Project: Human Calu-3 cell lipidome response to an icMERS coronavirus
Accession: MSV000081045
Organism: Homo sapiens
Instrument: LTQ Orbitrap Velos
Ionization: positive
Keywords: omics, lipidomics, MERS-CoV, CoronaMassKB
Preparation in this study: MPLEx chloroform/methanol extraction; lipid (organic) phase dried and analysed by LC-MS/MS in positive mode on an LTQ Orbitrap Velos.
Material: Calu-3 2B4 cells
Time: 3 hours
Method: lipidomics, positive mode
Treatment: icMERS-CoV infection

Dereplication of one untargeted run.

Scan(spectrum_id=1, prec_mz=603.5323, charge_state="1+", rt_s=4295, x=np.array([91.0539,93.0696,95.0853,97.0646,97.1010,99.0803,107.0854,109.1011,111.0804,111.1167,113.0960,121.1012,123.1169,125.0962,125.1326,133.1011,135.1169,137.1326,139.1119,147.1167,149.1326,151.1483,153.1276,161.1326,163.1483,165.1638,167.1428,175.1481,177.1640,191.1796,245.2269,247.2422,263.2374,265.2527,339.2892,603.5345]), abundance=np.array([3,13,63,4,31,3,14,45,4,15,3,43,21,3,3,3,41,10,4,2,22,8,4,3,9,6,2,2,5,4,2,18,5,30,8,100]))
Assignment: Composition C39H71O4+; not identified further. Class: Glycerolipids.
Fragment ions: m/z 603.5345 C39H71O4+ precursor; m/z 339.2892 C21H39O3+; m/z 265.2527 C18H33O+; m/z 263.2374 C18H31O+; m/z 247.2422 C18H31+; m/z 191.1796 C14H23+; m/z 177.1640 C13H21+; m/z 165.1638 C12H21+; m/z 163.1483 C12H19+; m/z 161.1326 C12H17+; m/z 153.1276 C10H17O+; m/z 151.1483 C11H19+; m/z 149.1326 C11H17+; m/z 139.1119 C9H15O+; m/z 137.1326 C10H17+; m/z 135.1169 C10H15+; m/z 133.1011 C10H13+; m/z 125.1326 C9H17+; m/z 125.0962 C8H13O+; m/z 123.1169 C9H15+; m/z 121.1012 C9H13+; m/z 113.0960 C7H13O+; m/z 111.1167 C8H15+; m/z 111.0804 C7H11O+; m/z 109.1011 C8H13+; m/z 107.0854 C8H11+; m/z 99.0803 C6H11O+; m/z 97.1010 C7H13+; m/z 97.0646 C6H9O+; m/z 95.0853 C7H11+; m/z 93.0696 C7H9+; m/z 91.0539 C7H7+

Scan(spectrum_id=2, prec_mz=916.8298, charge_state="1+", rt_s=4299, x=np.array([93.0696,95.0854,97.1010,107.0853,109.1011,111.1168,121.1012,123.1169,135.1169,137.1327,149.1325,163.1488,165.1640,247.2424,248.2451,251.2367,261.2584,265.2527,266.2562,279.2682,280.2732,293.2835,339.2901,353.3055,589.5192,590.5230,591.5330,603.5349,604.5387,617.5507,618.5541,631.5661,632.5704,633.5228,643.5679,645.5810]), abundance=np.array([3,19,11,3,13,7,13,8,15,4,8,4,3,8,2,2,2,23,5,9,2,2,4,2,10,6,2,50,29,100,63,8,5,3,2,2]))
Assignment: Level 3: TG 55:3 | C58H106O6 | [M+NH4]+. Sum composition; the individual chains are not resolved.
Fragment ions: m/z 631.5661 C41H75O4+; m/z 617.5507 C40H73O4+; m/z 603.5349 C39H71O4+; m/z 589.5192 C38H69O4+; m/z 339.2901 C21H39O3+; m/z 279.2682 C19H35O+; m/z 265.2527 C18H33O+; m/z 247.2424 C18H31+; m/z 163.1488 C12H19+; m/z 149.1325 C11H17+; m/z 137.1327 C10H17+; m/z 135.1169 C10H15+; m/z 123.1169 C9H15+; m/z 121.1012 C9H13+; m/z 111.1168 C8H15+; m/z 109.1011 C8H13+; m/z 97.1010 C7H13+; m/z 95.0854 C7H11+

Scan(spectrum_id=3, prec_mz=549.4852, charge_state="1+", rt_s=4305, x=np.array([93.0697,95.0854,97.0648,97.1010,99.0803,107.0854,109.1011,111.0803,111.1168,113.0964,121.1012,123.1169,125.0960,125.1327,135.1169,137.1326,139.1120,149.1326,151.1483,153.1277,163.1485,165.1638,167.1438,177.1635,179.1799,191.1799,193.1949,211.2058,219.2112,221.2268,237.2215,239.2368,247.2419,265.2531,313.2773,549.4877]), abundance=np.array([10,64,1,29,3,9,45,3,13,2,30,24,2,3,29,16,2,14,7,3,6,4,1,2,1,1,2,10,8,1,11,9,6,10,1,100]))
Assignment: Composition C35H65O4+; not identified further. Class: Glycerolipids.
Fragment ions: m/z 549.4877 C35H65O4+ precursor; m/z 265.2531 C18H33O+; m/z 247.2419 C18H31+; m/z 239.2368 C16H31O+; m/z 237.2215 C16H29O+; m/z 219.2112 C16H27+; m/z 211.2058 C14H27O+; m/z 165.1638 C12H21+; m/z 163.1485 C12H19+; m/z 153.1277 C10H17O+; m/z 151.1483 C11H19+; m/z 149.1326 C11H17+; m/z 137.1326 C10H17+; m/z 135.1169 C10H15+; m/z 125.1327 C9H17+; m/z 123.1169 C9H15+; m/z 121.1012 C9H13+; m/z 111.1168 C8H15+; m/z 111.0803 C7H11O+; m/z 109.1011 C8H13+; m/z 107.0854 C8H11+; m/z 97.1010 C7H13+; m/z 95.0854 C7H11+; m/z 93.0697 C7H9+

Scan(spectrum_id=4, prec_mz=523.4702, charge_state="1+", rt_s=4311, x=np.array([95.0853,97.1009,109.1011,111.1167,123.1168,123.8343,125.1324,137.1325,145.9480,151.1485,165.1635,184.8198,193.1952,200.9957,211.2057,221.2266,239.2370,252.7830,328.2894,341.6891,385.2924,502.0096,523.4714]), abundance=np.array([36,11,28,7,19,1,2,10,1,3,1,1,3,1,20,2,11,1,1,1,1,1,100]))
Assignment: Composition C33H63O4+; not identified further. Class: Glycerolipids.
Fragment ions: m/z 523.4714 C33H63O4+ precursor; m/z 239.2370 C16H31O+; m/z 221.2266 C16H29+; m/z 211.2057 C14H27O+; m/z 193.1952 C14H25+; m/z 151.1485 C11H19+; m/z 137.1325 C10H17+; m/z 125.1324 C9H17+; m/z 123.1168 C9H15+; m/z 111.1167 C8H15+; m/z 109.1011 C8H13+; m/z 97.1009 C7H13+; m/z 95.0853 C7H11+

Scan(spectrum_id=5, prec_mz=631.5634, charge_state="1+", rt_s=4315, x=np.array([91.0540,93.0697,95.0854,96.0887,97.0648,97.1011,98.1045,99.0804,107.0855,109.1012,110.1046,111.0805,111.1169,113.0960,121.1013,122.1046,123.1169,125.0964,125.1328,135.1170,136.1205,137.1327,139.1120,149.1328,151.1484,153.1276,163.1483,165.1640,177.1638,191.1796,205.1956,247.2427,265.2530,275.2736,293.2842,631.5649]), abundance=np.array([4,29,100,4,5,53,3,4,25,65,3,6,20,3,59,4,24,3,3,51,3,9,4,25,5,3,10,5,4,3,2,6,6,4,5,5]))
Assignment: Composition C41H75O4+; not identified further. Class: Glycerolipids.
Fragment ions: m/z 631.5649 C41H75O4+ precursor; m/z 293.2842 C20H37O+; m/z 265.2530 C18H33O+; m/z 247.2427 C18H31+; m/z 165.1640 C12H21+; m/z 163.1483 C12H19+; m/z 151.1484 C11H19+; m/z 149.1328 C11H17+; m/z 139.1120 C9H15O+; m/z 137.1327 C10H17+; m/z 135.1170 C10H15+; m/z 123.1169 C9H15+; m/z 121.1013 C9H13+; m/z 111.1169 C8H15+; m/z 111.0805 C7H11O+; m/z 109.1012 C8H13+; m/z 107.0855 C8H11+; m/z 97.1011 C7H13+; m/z 97.0648 C6H9O+; m/z 95.0854 C7H11+; m/z 93.0697 C7H9+; m/z 91.0540 C7H7+

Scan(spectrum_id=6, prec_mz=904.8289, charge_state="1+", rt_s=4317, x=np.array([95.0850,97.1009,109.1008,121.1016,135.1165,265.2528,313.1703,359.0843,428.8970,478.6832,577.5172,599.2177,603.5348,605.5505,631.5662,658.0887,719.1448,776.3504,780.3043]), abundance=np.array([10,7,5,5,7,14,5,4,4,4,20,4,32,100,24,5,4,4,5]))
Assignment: triacylglycerol; TG 54:2; C57H106O6; [M+NH4]+.
Fragment ions: m/z 631.5662 C41H75O4+; m/z 605.5505 C39H73O4+; m/z 603.5348 C39H71O4+; m/z 577.5172 C37H69O4+; m/z 265.2528 C18H33O+; m/z 135.1165 C10H15+; m/z 121.1016 C9H13+; m/z 109.1008 C8H13+; m/z 97.1009 C7H13+; m/z 95.0850 C7H11+

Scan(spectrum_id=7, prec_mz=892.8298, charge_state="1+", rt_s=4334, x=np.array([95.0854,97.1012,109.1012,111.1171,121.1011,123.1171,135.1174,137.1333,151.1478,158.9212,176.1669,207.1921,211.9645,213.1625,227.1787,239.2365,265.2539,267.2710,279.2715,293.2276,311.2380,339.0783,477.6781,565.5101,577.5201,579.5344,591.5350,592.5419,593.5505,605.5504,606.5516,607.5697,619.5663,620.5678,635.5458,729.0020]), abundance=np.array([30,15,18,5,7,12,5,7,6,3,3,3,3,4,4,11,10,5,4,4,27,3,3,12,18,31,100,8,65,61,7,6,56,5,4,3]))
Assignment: [M+NH4]+ of TG 53:1, C56H106O6 (rule-based lipid annotation).
Fragment ions: m/z 619.5663 C40H75O4+; m/z 605.5504 C39H73O4+; m/z 593.5505 C38H73O4+; m/z 591.5350 C38H71O4+; m/z 579.5344 C37H71O4+; m/z 577.5201 C37H69O4+; m/z 311.2380 C22H31O+; m/z 293.2276 C22H29+; m/z 239.2365 C16H31O+; m/z 227.1787 C17H23+; m/z 151.1478 C11H19+; m/z 137.1333 C10H17+; m/z 135.1174 C10H15+; m/z 123.1171 C9H15+; m/z 121.1011 C9H13+; m/z 111.1171 C8H15+; m/z 109.1012 C8H13+; m/z 97.1012 C7H13+; m/z 95.0854 C7H11+

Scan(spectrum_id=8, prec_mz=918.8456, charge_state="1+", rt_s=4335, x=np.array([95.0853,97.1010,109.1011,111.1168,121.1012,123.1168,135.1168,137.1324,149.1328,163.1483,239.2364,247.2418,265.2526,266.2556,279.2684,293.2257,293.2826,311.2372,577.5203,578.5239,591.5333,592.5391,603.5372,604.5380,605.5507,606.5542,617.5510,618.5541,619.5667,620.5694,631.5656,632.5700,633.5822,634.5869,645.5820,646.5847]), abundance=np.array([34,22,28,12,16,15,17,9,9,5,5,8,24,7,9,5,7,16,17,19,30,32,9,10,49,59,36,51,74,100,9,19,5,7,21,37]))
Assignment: Level 3: TG 55:2 | C58H108O6 | [M+NH4]+.
Fragment ions: m/z 645.5820 C42H77O4+; m/z 633.5822 C41H77O4+; m/z 631.5656 C41H75O4+; m/z 619.5667 C40H75O4+; m/z 617.5510 C40H73O4+; m/z 605.5507 C39H73O4+; m/z 603.5372 C39H71O4+; m/z 591.5333 C38H71O4+; m/z 577.5203 C37H69O4+; m/z 311.2372 C22H31O+; m/z 293.2257 C22H29+; m/z 279.2684 C19H35O+; m/z 265.2526 C18H33O+; m/z 247.2418 C18H31+; m/z 239.2364 C16H31O+; m/z 163.1483 C12H19+; m/z 149.1328 C11H17+; m/z 137.1324 C10H17+; m/z 135.1168 C10H15+; m/z 123.1168 C9H15+; m/z 121.1012 C9H13+; m/z 111.1168 C8H15+; m/z 109.1011 C8H13+; m/z 97.1010 C7H13+; m/z 95.0853 C7H11+

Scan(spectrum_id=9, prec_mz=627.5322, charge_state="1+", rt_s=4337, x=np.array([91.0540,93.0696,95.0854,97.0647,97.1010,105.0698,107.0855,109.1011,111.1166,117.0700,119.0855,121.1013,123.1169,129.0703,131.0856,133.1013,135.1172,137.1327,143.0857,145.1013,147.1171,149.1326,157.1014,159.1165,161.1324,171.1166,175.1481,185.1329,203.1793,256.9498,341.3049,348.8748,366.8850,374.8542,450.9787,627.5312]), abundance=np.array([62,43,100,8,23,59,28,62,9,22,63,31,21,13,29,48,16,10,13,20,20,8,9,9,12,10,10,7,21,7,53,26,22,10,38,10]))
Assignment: Likely formula C41H72O5 ([M+H-H2O]+, ion C41H71O4+). Class: Glycerolipids.
Fragment ions: m/z 627.5312 C41H71O4+ precursor; m/z 341.3049 C21H41O3+; m/z 203.1793 C15H23+; m/z 185.1329 C14H17+; m/z 175.1481 C13H19+; m/z 171.1166 C13H15+; m/z 161.1324 C12H17+; m/z 159.1165 C12H15+; m/z 157.1014 C12H13+; m/z 149.1326 C11H17+; m/z 147.1171 C11H15+; m/z 145.1013 C11H13+; m/z 143.0857 C11H11+; m/z 137.1327 C10H17+; m/z 135.1172 C10H15+; m/z 133.1013 C10H13+; m/z 131.0856 C10H11+; m/z 129.0703 C10H9+; m/z 123.1169 C9H15+; m/z 121.1013 C9H13+; m/z 119.0855 C9H11+; m/z 117.0700 C9H9+; m/z 111.1166 C8H15+; m/z 109.1011 C8H13+; m/z 107.0855 C8H11+; m/z 105.0698 C8H9+; m/z 97.1010 C7H13+; m/z 97.0647 C6H9O+; m/z 95.0854 C7H11+; m/z 93.0696 C7H9+; m/z 91.0540 C7H7+

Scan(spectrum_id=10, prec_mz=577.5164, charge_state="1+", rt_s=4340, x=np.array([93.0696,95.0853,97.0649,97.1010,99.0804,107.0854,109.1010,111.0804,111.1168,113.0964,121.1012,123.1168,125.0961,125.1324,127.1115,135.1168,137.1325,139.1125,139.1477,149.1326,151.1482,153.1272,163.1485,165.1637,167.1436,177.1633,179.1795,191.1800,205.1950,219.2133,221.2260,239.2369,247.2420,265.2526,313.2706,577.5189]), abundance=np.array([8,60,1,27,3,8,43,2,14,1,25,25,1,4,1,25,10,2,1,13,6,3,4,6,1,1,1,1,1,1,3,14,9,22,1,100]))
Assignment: Composition C37H69O4+; not identified further. Class: Glycerolipids.
Fragment ions: m/z 577.5189 C37H69O4+ precursor; m/z 265.2526 C18H33O+; m/z 247.2420 C18H31+; m/z 239.2369 C16H31O+; m/z 221.2260 C16H29+; m/z 165.1637 C12H21+; m/z 163.1485 C12H19+; m/z 153.1272 C10H17O+; m/z 151.1482 C11H19+; m/z 149.1326 C11H17+; m/z 137.1325 C10H17+; m/z 135.1168 C10H15+; m/z 125.1324 C9H17+; m/z 123.1168 C9H15+; m/z 121.1012 C9H13+; m/z 111.1168 C8H15+; m/z 109.1010 C8H13+; m/z 107.0854 C8H11+; m/z 99.0804 C6H11O+; m/z 97.1010 C7H13+; m/z 95.0853 C7H11+; m/z 93.0696 C7H9+

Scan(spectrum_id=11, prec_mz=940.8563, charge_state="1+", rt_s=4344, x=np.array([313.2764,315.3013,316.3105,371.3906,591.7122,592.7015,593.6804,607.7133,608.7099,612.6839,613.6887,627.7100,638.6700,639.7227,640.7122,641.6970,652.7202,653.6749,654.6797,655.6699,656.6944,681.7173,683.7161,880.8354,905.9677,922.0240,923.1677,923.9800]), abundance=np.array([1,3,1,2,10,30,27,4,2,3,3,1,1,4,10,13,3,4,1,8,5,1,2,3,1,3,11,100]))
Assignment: No confident match or formula.

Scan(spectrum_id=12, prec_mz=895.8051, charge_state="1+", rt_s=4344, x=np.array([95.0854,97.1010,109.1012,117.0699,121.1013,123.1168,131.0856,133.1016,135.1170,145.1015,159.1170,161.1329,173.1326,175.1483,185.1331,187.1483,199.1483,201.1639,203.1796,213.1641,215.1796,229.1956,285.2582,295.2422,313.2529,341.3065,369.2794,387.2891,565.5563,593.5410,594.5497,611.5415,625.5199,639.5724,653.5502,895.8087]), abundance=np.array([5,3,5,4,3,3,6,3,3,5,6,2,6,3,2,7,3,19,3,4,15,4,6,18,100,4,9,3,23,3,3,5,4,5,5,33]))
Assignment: Likely formula C59H106O5 ([M+H]+, ion C59H107O5+).
Fragment ions: m/z 895.8087 C59H107O5+ precursor; m/z 653.5502 C43H73O4+; m/z 639.5724 C43H75O3+; m/z 625.5199 C41H69O4+; m/z 611.5415 C41H71O3+; m/z 565.5563 C37H73O3+; m/z 369.2794 C25H37O2+; m/z 341.3065 C21H41O3+; m/z 313.2529 C22H33O+; m/z 295.2422 C22H31+; m/z 285.2582 C21H33+; m/z 215.1796 C16H23+; m/z 213.1641 C16H21+; m/z 201.1639 C15H21+; m/z 187.1483 C14H19+; m/z 173.1326 C13H17+; m/z 159.1170 C12H15+; m/z 145.1015 C11H13+; m/z 131.0856 C10H11+; m/z 109.1012 C8H13+; m/z 95.0854 C7H11+

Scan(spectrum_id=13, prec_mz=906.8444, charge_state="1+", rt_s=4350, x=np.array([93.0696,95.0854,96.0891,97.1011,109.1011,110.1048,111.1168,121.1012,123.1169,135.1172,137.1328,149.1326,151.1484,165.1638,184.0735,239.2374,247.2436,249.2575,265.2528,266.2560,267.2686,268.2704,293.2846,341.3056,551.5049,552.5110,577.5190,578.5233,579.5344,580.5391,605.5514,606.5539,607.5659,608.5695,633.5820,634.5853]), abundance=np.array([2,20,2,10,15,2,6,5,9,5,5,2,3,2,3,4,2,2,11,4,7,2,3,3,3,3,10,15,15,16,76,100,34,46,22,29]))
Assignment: Lipid: TG 54:1 (C57H108O6, [M+NH4]+). Sum composition; the individual chains are not resolved.
Fragment ions: m/z 633.5820 C41H77O4+; m/z 607.5659 C39H75O4+; m/z 605.5514 C39H73O4+; m/z 579.5344 C37H71O4+; m/z 577.5190 C37H69O4+; m/z 267.2686 C18H35O+; m/z 265.2528 C18H33O+; m/z 137.1328 C10H17+; m/z 135.1172 C10H15+; m/z 123.1169 C9H15+; m/z 121.1012 C9H13+; m/z 111.1168 C8H15+; m/z 109.1011 C8H13+; m/z 97.1011 C7H13+; m/z 95.0854 C7H11+

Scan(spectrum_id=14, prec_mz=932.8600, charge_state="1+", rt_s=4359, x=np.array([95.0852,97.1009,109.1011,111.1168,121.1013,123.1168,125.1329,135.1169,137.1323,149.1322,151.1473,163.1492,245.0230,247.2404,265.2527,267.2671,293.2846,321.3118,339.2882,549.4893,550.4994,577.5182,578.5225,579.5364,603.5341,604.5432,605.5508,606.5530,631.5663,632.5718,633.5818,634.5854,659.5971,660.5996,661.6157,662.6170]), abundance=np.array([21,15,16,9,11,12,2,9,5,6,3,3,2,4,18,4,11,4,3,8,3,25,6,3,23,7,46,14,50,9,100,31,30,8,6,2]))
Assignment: Lipid: TG 56:2 (C59H110O6, [M+NH4]+).
Fragment ions: m/z 661.6157 C43H81O4+; m/z 659.5971 C43H79O4+; m/z 633.5818 C41H77O4+; m/z 631.5663 C41H75O4+; m/z 605.5508 C39H73O4+; m/z 603.5341 C39H71O4+; m/z 577.5182 C37H69O4+; m/z 549.4893 C35H65O4+; m/z 293.2846 C20H37O+; m/z 265.2527 C18H33O+; m/z 149.1322 C11H17+; m/z 137.1323 C10H17+; m/z 135.1169 C10H15+; m/z 123.1168 C9H15+; m/z 121.1013 C9H13+; m/z 111.1168 C8H15+; m/z 109.1011 C8H13+; m/z 97.1009 C7H13+; m/z 95.0852 C7H11+

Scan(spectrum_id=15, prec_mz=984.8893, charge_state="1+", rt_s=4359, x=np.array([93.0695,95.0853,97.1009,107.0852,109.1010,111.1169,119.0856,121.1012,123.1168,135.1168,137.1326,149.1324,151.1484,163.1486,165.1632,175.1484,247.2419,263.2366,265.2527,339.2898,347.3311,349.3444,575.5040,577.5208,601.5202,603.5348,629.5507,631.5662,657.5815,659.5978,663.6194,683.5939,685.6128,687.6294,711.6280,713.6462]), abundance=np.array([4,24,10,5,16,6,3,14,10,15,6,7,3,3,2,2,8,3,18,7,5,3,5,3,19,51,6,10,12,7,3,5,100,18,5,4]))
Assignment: [M+NH4]+ of TG 60:4, C63H114O6 (rule-based lipid annotation).
Fragment ions: m/z 711.6280 C47H83O4+; m/z 687.6294 C45H83O4+; m/z 685.6128 C45H81O4+; m/z 659.5978 C43H79O4+; m/z 657.5815 C43H77O4+; m/z 631.5662 C41H75O4+; m/z 629.5507 C41H73O4+; m/z 603.5348 C39H71O4+; m/z 601.5202 C39H69O4+; m/z 575.5040 C37H67O4+; m/z 347.3311 C24H43O+; m/z 339.2898 C21H39O3+; m/z 265.2527 C18H33O+; m/z 247.2419 C18H31+; m/z 149.1324 C11H17+; m/z 137.1326 C10H17+; m/z 135.1168 C10H15+; m/z 123.1168 C9H15+; m/z 121.1012 C9H13+; m/z 111.1169 C8H15+; m/z 109.1010 C8H13+; m/z 107.0852 C8H11+; m/z 97.1009 C7H13+; m/z 95.0853 C7H11+; m/z 93.0695 C7H9+

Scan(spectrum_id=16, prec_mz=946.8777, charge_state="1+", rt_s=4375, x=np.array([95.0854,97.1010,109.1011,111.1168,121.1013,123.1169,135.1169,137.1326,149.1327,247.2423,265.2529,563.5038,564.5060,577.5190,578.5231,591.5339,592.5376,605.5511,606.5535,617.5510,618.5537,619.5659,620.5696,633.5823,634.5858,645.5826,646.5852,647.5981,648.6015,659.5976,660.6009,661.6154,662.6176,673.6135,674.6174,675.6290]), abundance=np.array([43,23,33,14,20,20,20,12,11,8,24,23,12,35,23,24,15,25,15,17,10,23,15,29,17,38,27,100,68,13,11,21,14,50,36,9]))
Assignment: [M+NH4]+ of TG 57:2, C60H112O6 (rule-based lipid annotation).
Fragment ions: m/z 675.6290 C44H83O4+; m/z 673.6135 C44H81O4+; m/z 661.6154 C43H81O4+; m/z 659.5976 C43H79O4+; m/z 647.5981 C42H79O4+; m/z 645.5826 C42H77O4+; m/z 633.5823 C41H77O4+; m/z 619.5659 C40H75O4+; m/z 617.5510 C40H73O4+; m/z 605.5511 C39H73O4+; m/z 591.5339 C38H71O4+; m/z 577.5190 C37H69O4+; m/z 563.5038 C36H67O4+; m/z 265.2529 C18H33O+; m/z 247.2423 C18H31+; m/z 149.1327 C11H17+; m/z 137.1326 C10H17+; m/z 135.1169 C10H15+; m/z 123.1169 C9H15+; m/z 121.1013 C9H13+; m/z 111.1168 C8H15+; m/z 109.1011 C8H13+; m/z 97.1010 C7H13+; m/z 95.0854 C7H11+

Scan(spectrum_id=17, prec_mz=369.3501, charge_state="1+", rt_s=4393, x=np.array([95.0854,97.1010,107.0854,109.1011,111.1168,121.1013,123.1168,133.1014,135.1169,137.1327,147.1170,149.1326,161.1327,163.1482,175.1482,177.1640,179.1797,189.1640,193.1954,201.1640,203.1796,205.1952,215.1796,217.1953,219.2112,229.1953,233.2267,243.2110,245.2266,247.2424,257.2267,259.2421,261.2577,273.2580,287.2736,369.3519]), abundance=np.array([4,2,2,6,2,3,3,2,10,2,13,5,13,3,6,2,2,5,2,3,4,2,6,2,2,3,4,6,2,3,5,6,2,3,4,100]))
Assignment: Composition C27H45+; not identified further. Class: Steroids and steroid derivatives.
Fragment ions: m/z 369.3519 C27H45+ precursor; m/z 287.2736 C21H35+; m/z 273.2580 C20H33+; m/z 261.2577 C19H33+; m/z 259.2421 C19H31+; m/z 257.2267 C19H29+; m/z 247.2424 C18H31+; m/z 245.2266 C18H29+; m/z 243.2110 C18H27+; m/z 233.2267 C17H29+; m/z 229.1953 C17H25+; m/z 219.2112 C16H27+; m/z 217.1953 C16H25+; m/z 215.1796 C16H23+; m/z 205.1952 C15H25+; m/z 203.1796 C15H23+; m/z 201.1640 C15H21+; m/z 193.1954 C14H25+; m/z 189.1640 C14H21+; m/z 179.1797 C13H23+; m/z 177.1640 C13H21+; m/z 175.1482 C13H19+; m/z 163.1482 C12H19+; m/z 161.1327 C12H17+; m/z 149.1326 C11H17+; m/z 147.1170 C11H15+; m/z 137.1327 C10H17+; m/z 135.1169 C10H15+; m/z 133.1014 C10H13+; m/z 123.1168 C9H15+; m/z 121.1013 C9H13+; m/z 111.1168 C8H15+; m/z 109.1011 C8H13+; m/z 107.0854 C8H11+; m/z 97.1010 C7H13+; m/z 95.0854 C7H11+

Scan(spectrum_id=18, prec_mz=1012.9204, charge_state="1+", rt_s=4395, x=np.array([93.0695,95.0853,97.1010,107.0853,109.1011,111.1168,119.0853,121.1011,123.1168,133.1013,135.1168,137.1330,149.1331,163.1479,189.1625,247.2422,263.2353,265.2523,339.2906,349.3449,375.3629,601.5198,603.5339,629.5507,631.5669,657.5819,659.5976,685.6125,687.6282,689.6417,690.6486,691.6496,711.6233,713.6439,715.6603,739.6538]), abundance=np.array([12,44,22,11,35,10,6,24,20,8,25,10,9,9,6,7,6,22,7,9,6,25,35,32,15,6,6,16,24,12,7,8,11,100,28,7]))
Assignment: [M+NH4]+ of TG 62:4, C65H118O6 (rule-based lipid annotation).
Fragment ions: m/z 715.6603 C47H87O4+; m/z 713.6439 C47H85O4+; m/z 689.6417 C45H85O4+; m/z 687.6282 C45H83O4+; m/z 685.6125 C45H81O4+; m/z 659.5976 C43H79O4+; m/z 657.5819 C43H77O4+; m/z 631.5669 C41H75O4+; m/z 629.5507 C41H73O4+; m/z 603.5339 C39H71O4+; m/z 601.5198 C39H69O4+; m/z 375.3629 C26H47O+; m/z 339.2906 C21H39O3+; m/z 265.2523 C18H33O+; m/z 247.2422 C18H31+; m/z 163.1479 C12H19+; m/z 149.1331 C11H17+; m/z 137.1330 C10H17+; m/z 135.1168 C10H15+; m/z 133.1013 C10H13+; m/z 123.1168 C9H15+; m/z 121.1011 C9H13+; m/z 119.0853 C9H11+; m/z 111.1168 C8H15+; m/z 109.1011 C8H13+; m/z 107.0853 C8H11+; m/z 97.1010 C7H13+; m/z 95.0853 C7H11+; m/z 93.0695 C7H9+
